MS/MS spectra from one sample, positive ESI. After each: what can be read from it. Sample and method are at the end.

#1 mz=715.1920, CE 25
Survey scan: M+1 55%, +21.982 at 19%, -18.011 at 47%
713.2208 16
697.1818 94 C29H32ClF2N6O10+
602.7880 15
602.2211 15 C28H33FN5O9+
488.8434 15
390.9454 15
289.0579 17
236.1300 15
180.9137 12
164.8960 15
143.1541 14 C8H19N2+
121.0281 100
Best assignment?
Formula only (level 4): C29H33ClF2N6O11, [M+H]+. Retention time: 18.3 min.

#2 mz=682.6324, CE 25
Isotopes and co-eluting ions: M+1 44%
682.6323 64 precursor
665.6246 32
664.6209 100 C42H82NO4+
647.6146 7
646.6096 22 C42H80NO3+
595.8762 3
579.6814 2
402.2133 3
384.3819 7 C24H50NO2+
338.7188 2
324.8409 4
316.2811 4
298.2732 14 C18H36NO2+
280.2632 25
277.7727 3
263.2378 4
262.2526 22 C18H32N+
144.8562 3
142.1198 3
What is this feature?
Likely formula C42H83NO5 ([M+H]+, ion C42H84NO5+). Likely class: Sphingolipids. Estimated probability 0.97. Retention time: 21.1 min.

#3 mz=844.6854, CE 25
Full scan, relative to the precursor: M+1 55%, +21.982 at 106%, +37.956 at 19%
745.3298 2
682.6307 84 C42H84NO5+
664.6198 100 C42H82NO4+
646.6104 17 C42H80NO3+
628.6013 5
523.8664 3
473.4822 2
422.3187 2
384.3820 4
351.8619 2
348.3989 2
298.2740 8
280.2620 15 C18H34NO+
263.2369 3
262.2525 9 C18H32N+
245.2206 2
193.8910 2
163.0924 3
123.0616 2
Identity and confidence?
Likely formula C48H93NO10 ([M+H]+, ion C48H94NO10+). Likely class: Sphingolipids. Estimated probability 0.98. Retention time: 21.1 min.

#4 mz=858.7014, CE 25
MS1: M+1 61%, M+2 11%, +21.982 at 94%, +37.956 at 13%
744.9841 8
696.6454 79 C43H86NO5+
678.6370 100 C43H84NO4+
660.6227 17
408.3261 9
383.1770 9
280.2609 18
268.8315 8
243.0819 9
126.9015 10
What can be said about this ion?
Likely formula C49H95NO10 ([M+H]+, ion C49H96NO10+). Likely class: Sphingolipids. Estimated probability 0.92. Retention time: 21.6 min.

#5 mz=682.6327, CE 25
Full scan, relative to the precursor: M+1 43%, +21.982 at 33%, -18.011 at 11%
682.6326 55 precursor
665.6254 37
664.6212 100 C42H82NO4+
647.6206 7
646.6094 21 C42H80NO3+
628.6017 3
568.6140 3
482.6660 2
384.3831 6
367.6559 2
363.0318 2
331.3120 2
298.2740 14
281.2639 4
280.2632 30
263.2401 5
262.2524 20 C18H32N+
253.9862 2
246.0649 3
243.9954 3
Which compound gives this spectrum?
Likely formula C42H83NO5 ([M+H]+, ion C42H84NO5+). Likely class: Sphingolipids. Estimated probability 0.98. Retention time: 22.2 min.

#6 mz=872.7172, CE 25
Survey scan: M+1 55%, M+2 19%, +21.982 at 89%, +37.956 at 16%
712.8687 8
710.6627 77 C44H88NO5+
705.7304 8
692.6512 100 C44H86NO4+
674.6360 18
651.9339 9
593.2722 11
525.6974 9
496.0997 8
298.0089 9
280.2622 13 C18H34NO+
262.2513 15 C18H32N+
241.1809 8
141.1079 7
What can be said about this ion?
Lipid HexCer 44:1;O4 (C50H97NO10, [M+H]+); chains and positions are not fixed. Estimated probability 1.00. Retention time: 22.2 min.

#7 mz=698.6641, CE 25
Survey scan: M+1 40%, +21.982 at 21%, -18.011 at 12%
698.6642 60 precursor
681.6567 39
680.6535 100 C43H86NO4+
663.6473 8
662.6421 16 C43H84NO3+
607.6477 5
498.6769 5
457.4063 5
357.9461 5
333.0522 5
300.2854 9
282.2785 40 C18H36NO+
270.9507 4
264.2681 7 C18H34N+
257.8743 5
248.8122 6
216.8903 5
190.9885 5
126.0874 5
121.0280 41 C7H5O2+
Identity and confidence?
Likely formula C43H87NO5 ([M+H]+, ion C43H88NO5+). Likely class: Sphingolipids. Estimated probability 0.96. Retention time: 23.2 min.

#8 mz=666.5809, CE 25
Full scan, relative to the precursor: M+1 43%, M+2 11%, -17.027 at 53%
666.5821 14 precursor
649.5530 73 C44H73O3+
457.3677 18
443.3510 19 C29H47O3+
429.3354 58 C28H45O3+
411.3242 9 C28H43O2+
403.3201 7
389.3048 44
257.1891 7 C18H25O+
247.2423 15
247.1688 7 C16H23O2+
237.2211 29 C16H29O+
219.2097 12 C16H27+
219.1376 50 C14H19O2+
205.1948 23 C15H25+
205.1218 34 C13H17O2+
201.1270 14 C14H17O+
195.1373 5 C12H19O2+
191.1792 46 C14H23+
191.1061 27 C12H15O2+
189.1272 8 C13H17O+
187.1114 22 C13H15O+
177.1635 12 C13H21+
177.0905 13 C11H13O2+
175.1122 7
165.0905 9 C10H13O2+
163.1478 24 C12H19+
153.0907 100 C9H13O2+
151.0749 19 C9H11O2+
149.1318 36 C11H17+
137.1320 25 C10H17+
135.1163 16 C10H15+
135.0800 26 C9H11O+
123.1166 24 C9H15+
121.1008 8 C9H13+
109.1008 21 C8H13+
What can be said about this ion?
Likely formula C44H72O3 ([M+NH4]+, ion C44H76NO3+). Estimated probability 0.94. Retention time: 25.4 min.
Ranked candidates for C44H72O3 [M+NH4]+: CCCCCCCCCCCCCCCC(=O)Oc1cc2c(c(C)c1C)OC(C)(CCC=C(C)CCC=C(C)CCC=C(C)C)CC2 (in silico) (0.09); CCCCCCCCCCCCCCC(=O)Oc1c(C)c(C)c2c(c1C)CCC(C)(CCC=C(C)CCC=C(C)CCC=C(C)C)O2 (in silico) (0.04); CCCCCCCCCCCCCCCC(=O)Oc1cc(C)c2c(c1C)CCC(C)(CCC=C(C)CCC=C(C)CCC=C(C)C)O2 (in silico) (0.03); none of these (0.84)

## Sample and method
Species: Hevea confusa
Acquired on: Thermo LTQ XL
Material: latex
Method: positive mode, reversed phase C18
This injection: chromatography: Reversed phase; CERI L-column3 C18 Metal-Free column (100 x 2mm, 2µm); sample source: Latex; species: H. confusa
Title: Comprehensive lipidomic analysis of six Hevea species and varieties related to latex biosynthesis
